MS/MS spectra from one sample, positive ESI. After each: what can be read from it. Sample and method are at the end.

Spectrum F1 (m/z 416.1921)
159.1170=1.000 [C12H15+] 199.1120=0.083 [C14H15O+] 119.0858=0.056 [C9H11+] 141.0185=0.050 [C6H5O4+] 221.1076=0.047 171.1171=0.047 [C13H15+] 281.1176=0.041 [C18H17O3+] 227.1069=0.040 253.1226=0.033 201.1277=0.032
Annotation: Likely formula C19H26O9 ([M+NH4]+, ion C19H30NO9+). Energy setting: 40.

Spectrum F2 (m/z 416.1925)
159.1173=1.000 [C12H15+] 363.1446=0.133 [C19H23O7+ (2 H2O + NH3 lost)] 299.1286=0.108 [C18H19O4+] 205.1230=0.075 [C13H17O2+] 89.0599=0.073 [C4H9O2+] 199.1126=0.071 [C14H15O+] 303.0963=0.069 271.1334=0.060 [C17H19O3+] 141.0187=0.059 [C6H5O4+] 317.1400=0.054
Annotation: Likely formula C19H26O9 ([M+NH4]+, ion C19H30NO9+). Energy setting: 30.

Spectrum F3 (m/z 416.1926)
363.1446=1.000 [C19H23O7+ (2 H2O + NH3 lost)] 159.1173=0.429 [C12H15+] 205.1226=0.125 [C13H17O2+] 317.1390=0.109 [C18H21O5+ (CH9NO4 lost)] 345.1331=0.086 [C19H21O6+ (H9NO3 lost)] 205.0860=0.074 [C12H13O3+] 299.1283=0.073 [C18H19O4+] 133.0859=0.066 [C6H13O3+] 89.0597=0.065 [C4H9O2+] 381.1543=0.053 [C19H25O8+ (H2O + NH3 lost)]
Annotation: Likely formula C19H26O9 ([M+NH4]+, ion C19H30NO9+). Energy setting: 20.

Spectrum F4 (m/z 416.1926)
159.1173=1.000 [C12H15+] 363.1446=0.582 [C19H23O7+ (2 H2O + NH3 lost)] 299.1287=0.151 [C18H19O4+] 205.1232=0.139 [C13H17O2+] 317.1397=0.137 [C18H21O5+ (CH9NO4 lost)] 133.0865=0.098 [C6H13O3+] 89.0599=0.080 [C4H9O2+] 199.1122=0.075 [C14H15O+] 303.0965=0.074 281.1182=0.072 [C18H17O3+]
Annotation: Likely formula C19H26O9 ([M+NH4]+, ion C19H30NO9+). Energy setting: 25.

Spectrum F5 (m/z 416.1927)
159.1171=1.000 [C12H15+] 141.0185=0.077 [C6H5O4+] 85.0285=0.058 [C4H5O2+] 89.0600=0.048 [C4H9O2+] 171.0808=0.042 [C12H11O+] 205.1226=0.040 119.0857=0.035 213.1281=0.034 84.9599=0.033 371.0469=0.030
Annotation: Likely formula C19H26O9 ([M+NH4]+, ion C19H30NO9+). Energy setting: 40.

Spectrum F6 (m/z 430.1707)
191.1068=1.000 [C12H15O2+] 219.1017=0.670 [C13H15O3+] 173.0961=0.542 [C12H13O+] 233.1173=0.421 [C14H17O3+] 377.1245=0.162 [C19H21O8+ (2 H2O + NH3 lost)] 251.1279=0.130 [C14H19O4+] 141.0183=0.088 [C6H5O4+] 145.1012=0.078 [C11H13+] 137.0597=0.056 [C8H9O2+] 331.1186=0.047 [C18H19O6+ (CH9NO4 lost)]
Annotation: Likely formula C19H24O10 ([M+NH4]+, ion C19H28NO10+). Energy setting: 25.

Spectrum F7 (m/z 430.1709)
191.1067=1.000 [C12H15O2+] 377.1230=0.602 [C19H21O8+ (2 H2O + NH3 lost)] 219.1016=0.575 [C13H15O3+] 251.1277=0.381 [C14H19O4+] 237.1122=0.359 [C13H17O4+] 233.1170=0.190 [C14H17O3+] 255.1219=0.155 349.1293=0.147 [C18H21O7+ (CH7NO3 lost)] 430.1716=0.137 [precursor] 395.1329=0.134
Annotation: Likely formula C19H24O10 ([M+NH4]+, ion C19H28NO10+). Energy setting: 15.

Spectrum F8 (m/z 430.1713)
191.1070=1.000 [C12H15O2+] 173.0964=0.642 [C12H13O+] 219.1019=0.557 [C13H15O3+] 145.1014=0.116 [C11H13+] 352.0281=0.097 141.0185=0.065 [C6H5O4+] 159.1169=0.042 [C12H15+] 377.1236=0.040 [C19H21O8+ (2 H2O + NH3 lost)] 255.9958=0.040 254.1445=0.034
Annotation: Likely formula C19H24O10 ([M+NH4]+, ion C19H28NO10+). Energy setting: 30.
Possible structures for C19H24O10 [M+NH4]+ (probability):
  CC(Cc1ccc(C(C)C(=O)OC2OC(C(=O)O)C(O)C(O)C2O)cc1)C(=O)O 35%
  CC(Cc1ccc(C(C)C(=O)O)cc1)C(=O)OC1OC(C(=O)O)C(O)C(O)C1O (in silico) 4%
  none of these 61%

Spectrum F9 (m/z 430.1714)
430.1721=1.000 [precursor] 237.1124=0.499 [C13H17O4+] 191.1069=0.415 [C12H15O2+] 377.1233=0.406 [C19H21O8+ (2 H2O + NH3 lost)] 395.1338=0.376 [C19H23O9+ (H2O + NH3 lost)] 219.1017=0.297 [C13H15O3+] 251.1280=0.207 [C14H19O4+] 141.0184=0.176 [C6H5O4+] 255.1227=0.157 [C13H19O5+] 349.1285=0.077 [C18H21O7+ (CH7NO3 lost)]
Annotation: Likely formula C19H24O10 ([M+NH4]+, ion C19H28NO10+). Energy setting: 10.

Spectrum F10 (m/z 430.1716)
191.1068=1.000 [C12H15O2+] 219.1016=0.814 [C13H15O3+] 377.1235=0.425 [C19H21O8+ (2 H2O + NH3 lost)] 173.0962=0.288 [C12H13O+] 233.1172=0.154 [C14H17O3+] 251.1279=0.127 [C14H19O4+] 141.0183=0.112 [C6H5O4+] 237.1125=0.108 [C13H17O4+] 194.0963=0.092 [C14H12N+] 349.1284=0.091 [C18H21O7+ (CH7NO3 lost)]
Annotation: Likely formula C19H24O10 ([M+NH4]+, ion C19H28NO10+). Energy setting: 20.

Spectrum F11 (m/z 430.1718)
191.1071=1.000 [C12H15O2+] 219.1022=0.622 [C13H15O3+] 173.0966=0.473 [C12H13O+] 377.1245=0.241 [C19H21O8+ (2 H2O + NH3 lost)] 145.1013=0.123 [C11H13+] 371.0455=0.112 237.1128=0.111 [C13H17O4+] 315.0551=0.098 141.0185=0.097 [C6H5O4+] 430.1749=0.083 [precursor]
Annotation: The ion is C19H28NO10+. Energy setting: 25.

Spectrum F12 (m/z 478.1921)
267.1226=1.000 [C14H19O5+] 249.1120=0.257 [C14H17O4+] 285.1331=0.176 [C14H21O6+] 302.1383=0.121 [C17H20NO4+] 203.0704=0.057 [C12H11O3+] 344.0427=0.041
Annotation: Likely formula C20H28O12 ([M+NH4]+, ion C20H32NO12+). Energy setting: 20.

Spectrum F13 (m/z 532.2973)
103.0393=1.000 [C4H7O3+] 87.0444=0.286 [C4H7O2+] 89.0602=0.251 [C4H9O2+] 133.0860=0.159 [C6H13O3+] 159.1169=0.089 [C12H15+] 59.0492=0.083 [C3H7O+] 131.0703=0.073 [C6H11O3+] 113.0597=0.062 [C6H9O2+] 211.0641=0.046 356.1760=0.042
Annotation: Likely formula C22H42O13 ([M+NH4]+, ion C22H46NO13+). Energy setting: 40.
Possible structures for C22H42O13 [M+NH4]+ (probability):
  COC(=O)CCOCCOCCOCCOCCOCCOCCOCCOCCOCC(=O)O 26%
  O=CCOCCOCCOCCOCCOCCOCCOCCOCCOCCOCC(=O)O 14%
  CC(=O)OCCOCCOCCOCCOCCOCCOCCOCCOCCOCC(=O)O 9%
  none of these 51%

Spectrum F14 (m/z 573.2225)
287.0804=1.000 [C11H8FN8O+] 245.0695=0.717 [C9H6FN8+] 397.1896=0.599 [C19H22FN8O+] 343.0702=0.556 [C13H8FN8O3+] 403.0914=0.546 [C15H12FN8O5+] 573.2200=0.313 [precursor] 403.1274=0.202 [C16H16FN8O4+] 263.0798=0.180 227.0592=0.130 [C10H10FNO4+•] 361.0802=0.124 [C13H10FN8O4+]
Annotation: Ion C25H30FN8O7+; neutral C25H29FN8O7, RDBE 15; structure open. Energy setting: 25.

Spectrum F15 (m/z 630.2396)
86.0965=1.000 [C5H12N+] 168.1385=0.162 [C10H18NO+] 149.0598=0.161 [C9H9O2+] 112.0758=0.146 [C6H10NO+] 278.1750=0.136 [C16H24NO3+] 146.0602=0.095 [C9H8NO+] 69.0700=0.059 [C5H9+] 85.0286=0.053 [C4H5O2+] 131.0493=0.051 [C9H7O+] 193.0864=0.042 [C11H13O3+]
Annotation: The ion is C28H40NO15+. Energy setting: 60.

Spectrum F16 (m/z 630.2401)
86.0966=1.000 [C5H12N+] 278.1751=0.499 [C16H24NO3+] 168.1383=0.086 [C10H18NO+] 149.0597=0.070 [C9H9O2+] 193.0859=0.066 [C11H13O3+] 146.0601=0.062 [C9H8NO+] 141.0181=0.054 [C6H5O4+] 112.0756=0.046 [C6H10NO+] 260.1645=0.039 85.0284=0.035
Annotation: The ion is C28H40NO15+. Energy setting: 50.

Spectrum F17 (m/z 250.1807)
58.0653=1.000 [C3H8N+] 226.9276=0.165 227.0589=0.142 227.9258=0.124 224.9271=0.105 198.9235=0.099 207.9821=0.098 171.0328=0.090 209.0485=0.088 189.9715=0.079
Annotation: The ion is C15H24NO2+. Energy setting: 30.
Possible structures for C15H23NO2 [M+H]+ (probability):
  N,O-Desmethyltramadol, CN(C)CC1CCCCC1(O)c1cccc(O)c1 17%
  none of these 83%

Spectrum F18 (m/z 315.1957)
187.1118=1.000 [C13H15O+] 315.1954=0.654 [precursor] 269.1900=0.140 [C19H25O+ (CH2O2 lost)] 232.9281=0.080 227.1429=0.075 [C16H19O+ (C4H8O2 lost)] 251.8988=0.073 199.1118=0.064 [C14H15O+] 214.9176=0.047 269.9102=0.044 250.9015=0.043
Annotation: Likely formula C20H26O3 ([M+H]+, ion C20H27O3+). Energy setting: 25.
Possible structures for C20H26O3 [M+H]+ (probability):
  CC(C)c1ccc2c(c1)C(=O)CC1C(C)(C(=O)O)CCCC21C 35%
  CC(C)c1ccc2c(c1)C(=O)CC1C(C)(OC=O)CCCC21C 4%
  none of these 61%

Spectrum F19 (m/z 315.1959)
187.1120=1.000 [C13H15O+] 315.1957=0.611 [precursor] 269.1905=0.207 [C19H25O+ (CH2O2 lost)] 227.1435=0.070 [C16H19O+ (C4H8O2 lost)] 251.8989=0.068 232.9286=0.067 199.1123=0.046 [C14H15O+] 223.9043=0.045 269.9102=0.043 213.1276=0.042 [C15H17O+]
Annotation: Likely formula C20H26O3 ([M+H]+, ion C20H27O3+). Energy setting: 25.
Possible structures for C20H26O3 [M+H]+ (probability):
  CC(C)c1ccc2c(c1)C(=O)CC1C(C)(C(=O)O)CCCC21C 35%
  CC(C)c1ccc2c(c1)C(=O)CC1C(C)(OC=O)CCCC21C 4%
  none of these 61%

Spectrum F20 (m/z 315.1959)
187.1120=1.000 [C13H15O+] 315.1956=0.595 [precursor] 251.8989=0.206 269.9095=0.151 269.1904=0.150 [C19H25O+ (CH2O2 lost)] 205.0714=0.090 223.9040=0.088 163.0029=0.081 309.9007=0.069 199.1120=0.066 [C14H15O+]
Annotation: Likely formula C20H26O3 ([M+H]+, ion C20H27O3+). Energy setting: 25.
Possible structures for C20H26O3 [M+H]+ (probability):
  CC(C)c1ccc2c(c1)C(=O)CC1C(C)(C(=O)O)CCCC21C 34%
  CC(C)c1ccc2c(c1)C(=O)CC1C(C)(OC=O)CCCC21C 4%
  none of these 62%

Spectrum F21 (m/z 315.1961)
187.1122=1.000 [C13H15O+] 315.1963=0.619 [precursor] 251.0223=0.283 269.1905=0.184 [C19H25O+ (CH2O2 lost)] 251.8992=0.162 176.9859=0.094 227.1438=0.087 [C16H19O+ (C4H8O2 lost)] 223.9045=0.076 309.9017=0.074 160.9910=0.072
Annotation: Likely formula C20H26O3 ([M+H]+, ion C20H27O3+). Energy setting: 25.
Possible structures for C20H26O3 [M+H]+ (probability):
  CC(C)c1ccc2c(c1)C(=O)CC1C(C)(C(=O)O)CCCC21C 34%
  CC(C)c1ccc2c(c1)C(=O)CC1C(C)(OC=O)CCCC21C 4%
  none of these 62%

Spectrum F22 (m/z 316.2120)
85.0285=1.000 [C4H5O2+] 84.9598=0.423 95.0856=0.391 [C7H11+] 195.9090=0.214 81.0700=0.173 [C6H9+] 188.1155=0.153 109.1012=0.135 [C8H13+] 158.9281=0.134 119.0856=0.125 [C9H11+] 155.1068=0.122 [C9H15O2+]
Annotation: Lipid: CAR 9:1;O (C16H29NO5, [M+H]+). Only the carbons, unsaturation and extra oxygens of the chain are known. Energy setting: 50.

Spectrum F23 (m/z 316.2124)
85.0286=1.000 [C4H5O2+] 84.9599=0.437 95.0857=0.385 [C7H11+] 188.1151=0.218 56.9648=0.215 81.0698=0.203 [C6H9+] 109.1012=0.170 [C8H13+] 176.9385=0.166 195.9090=0.156 158.9276=0.130
Annotation: [M+H]+ of CAR 9:1;O, C16H29NO5 (rule-based lipid annotation). Only the carbons, unsaturation and extra oxygens of the chain are known. Energy setting: 50.

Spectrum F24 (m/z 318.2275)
85.0285=1.000 [C4H5O2+] 55.0544=0.367 [C4H7+] 56.9649=0.213 123.0440=0.144 [C7H7O2+] 91.0542=0.143 [C7H7+] 57.0334=0.123 [C3H5O+] 58.0651=0.108 [C3H8N+] 62.9290=0.106 178.2263=0.104 84.9596=0.103
Annotation: acylcarnitine; CAR 9:0;O; C16H31NO5; [M+H]+. Energy setting: 80.

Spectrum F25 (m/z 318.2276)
85.0286=1.000 [C4H5O2+] 55.0544=0.197 [C4H7+] 123.0440=0.127 [C7H7O2+] 56.9648=0.103 105.0698=0.094 [C8H9+] 119.0853=0.082 [C9H11+] 117.0698=0.072 [C9H9+] 91.0540=0.068 [C7H7+] 84.9598=0.057 97.1013=0.045 [C7H13+]
Annotation: Level 3: CAR 9:0;O | C16H31NO5 | [M+H]+. Energy setting: 60.

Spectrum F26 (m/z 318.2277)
85.0286=1.000 [C4H5O2+] 55.0544=0.103 [C4H7+] 97.1014=0.077 [C7H13+] 115.1117=0.065 [C7H15O+] 144.1017=0.064 [C7H14NO2+] 60.0808=0.055 [C3H10N+] 119.0856=0.054 [C9H11+] 56.9648=0.053 258.0318=0.052 117.0697=0.047 [C9H9+]
Annotation: Fragments are those of a acylcarnitine. Mass fits CAR 9:0;O, C16H31NO5, as [M+H]+. Only the carbons, unsaturation and extra oxygens of the chain are known. Energy setting: 50.

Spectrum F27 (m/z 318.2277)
85.0286=1.000 [C4H5O2+] 123.0441=0.129 [C7H7O2+] 55.0544=0.110 [C4H7+] 144.1016=0.067 [C7H14NO2+] 115.1117=0.064 [C7H15O+] 163.0178=0.060 60.0807=0.060 [C3H10N+] 97.1011=0.058 [C7H13+] 139.9226=0.058 258.1320=0.058
Annotation: Lipid: CAR 9:0;O (C16H31NO5, [M+H]+). Energy setting: 50.

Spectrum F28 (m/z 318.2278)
85.0286=1.000 [C4H5O2+] 55.0544=0.127 [C4H7+] 123.0442=0.101 [C7H7O2+] 56.9648=0.084 197.9723=0.078 97.1012=0.074 [C7H13+] 60.0808=0.070 [C3H10N+] 144.1018=0.064 [C7H14NO2+] 117.0698=0.062 [C9H9+] 258.1315=0.050
Annotation: Lipid: CAR 9:0;O (C16H31NO5, [M+H]+). Energy setting: 50.

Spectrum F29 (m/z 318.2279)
85.0286=1.000 [C4H5O2+] 56.9650=0.350 55.0544=0.265 [C4H7+] 91.0542=0.177 [C7H7+] 84.9596=0.175 123.0439=0.169 [C7H7O2+] 60.0807=0.132 [C3H10N+] 84.0807=0.132 [C5H10N+] 115.0541=0.129 [C9H7+] 62.9290=0.116
Annotation: [M+H]+ of CAR 9:0;O, C16H31NO5 (rule-based lipid annotation). The places of the oxygens and of any double bond are not determined. Energy setting: 80.

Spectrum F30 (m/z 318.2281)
85.0286=1.000 [C4H5O2+] 55.0544=0.174 [C4H7+] 123.0441=0.145 [C7H7O2+] 56.9650=0.128 84.9597=0.074 258.1314=0.067 60.0808=0.062 [C3H10N+] 84.0807=0.060 [C5H10N+] 79.0542=0.050 [C6H7+] 117.0699=0.049 [C9H9+]
Annotation: acylcarnitine; CAR 9:0;O; C16H31NO5; [M+H]+. Energy setting: 60.

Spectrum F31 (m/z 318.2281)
85.0286=1.000 [C4H5O2+] 115.1117=0.108 [C7H15O+] 197.9722=0.095 144.1019=0.080 [C7H14NO2+] 60.0807=0.074 [C3H10N+] 97.1011=0.068 [C7H13+] 123.0439=0.064 [C7H7O2+] 178.2272=0.053 215.9825=0.040 244.1157=0.034
Annotation: Level 3: CAR 9:0;O | C16H31NO5 | [M+H]+. The places of the oxygens and of any double bond are not determined. Energy setting: 40.

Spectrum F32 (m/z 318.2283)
318.2287=1.000 [precursor] 295.0907=0.275 85.0287=0.194 [C4H5O2+] 295.0116=0.185 296.0096=0.109 159.0656=0.095 [C7H11O4+] 295.1229=0.047 241.1440=0.041 [C13H21O4+ (C3H11NO lost)] 60.0809=0.040 [C3H10N+] 259.1550=0.038 [C13H23O5+ (C3H9N lost)]
Annotation: Level 3: CAR 9:0;O | C16H31NO5 | [M+H]+. Energy setting: 20.

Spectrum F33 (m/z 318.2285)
318.2279=1.000 [precursor] 85.0286=0.217 [C4H5O2+] 145.0499=0.136 [C6H9O4+] 295.0903=0.093 217.0862=0.064 235.0417=0.037 295.1222=0.022 123.0529=0.017 206.9291=0.017 184.2178=0.016
Annotation: acylcarnitine; CAR 9:0;O; C16H31NO5; [M+H]+. The places of the oxygens and of any double bond are not determined. Energy setting: 20.

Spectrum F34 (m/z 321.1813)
196.0970=1.000 [C10H14NO3+] 126.0915=0.195 [C7H12NO+] 178.0864=0.192 [C10H12NO2+] 83.0857=0.181 [C6H11+] 55.0544=0.166 [C4H7+] 150.0916=0.080 [C9H12NO+] 276.1596=0.048 [C16H22NO3+ (CH3NO lost)] 136.0759=0.032 234.1127=0.032
Annotation: Tentative composition C17H25N2O4+. Energy setting: 40.

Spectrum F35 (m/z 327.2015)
89.0599=1.000 [C4H9O2+ from *CCOCCO] 133.0860=0.086 [C6H13O3+ from *CCOCCOCCO] 98.9841=0.078 226.0624=0.075 281.1169=0.067 217.0748=0.065 207.1166=0.053 81.0698=0.050 [C6H9+] 253.1228=0.048 87.0439=0.048 [C4H7O2+]
Annotation: [M+H]+ of C14H30O8: heptaethylene glycol, OCCOCCOCCOCCOCCOCCOCCO. Likely class: Organooxygen compounds. Energy setting: 40.
Possible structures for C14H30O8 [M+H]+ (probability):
  heptaethylene glycol, OCCOCCOCCOCCOCCOCCOCCO 100%
  none of these 0%

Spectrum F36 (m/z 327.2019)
89.0600=1.000 [C4H9O2+ from *CCOCCO] 226.0628=0.102 133.0863=0.093 [C6H13O3+ from *CCOCCOCCO] 281.1176=0.073 98.9845=0.059 253.1235=0.056 211.0759=0.056 207.1173=0.052 239.0708=0.051 235.1121=0.048
Annotation: [M+H]+ of C14H30O8: heptaethylene glycol, OCCOCCOCCOCCOCCOCCOCCO. Energy setting: 40.
Possible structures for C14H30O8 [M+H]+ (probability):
  heptaethylene glycol, OCCOCCOCCOCCOCCOCCOCCO 94%
  none of these 6%

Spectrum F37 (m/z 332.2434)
332.2431=1.000 [precursor] 85.0286=0.586 [C4H5O2+] 255.1591=0.429 [C14H23O4+ (C3H11NO lost)] 153.1275=0.123 [C10H17O+] 60.0810=0.090 [C3H10N+] 308.9001=0.074 135.1170=0.062 [C10H15+] 144.1021=0.035 [C7H14NO2+]
Annotation: acylcarnitine; CAR 10:0;O; C17H33NO5; [M+H]+. Energy setting: 30.

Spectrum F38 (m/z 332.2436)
85.0287=1.000 [C4H5O2+] 256.1630=0.634 86.0321=0.298 279.0909=0.249 255.9956=0.235 208.0285=0.235 235.1008=0.177 60.0810=0.150 [C3H10N+] 154.1311=0.128 255.1598=0.118 [C14H23O4+ (C3H11NO lost)]
Annotation: CAR 10:0;O, C17H33NO5, [M+H]+; acylcarnitine by its class-specific fragments. Energy setting: 25.

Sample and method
Organism listed for the study: Homo sapiens
Data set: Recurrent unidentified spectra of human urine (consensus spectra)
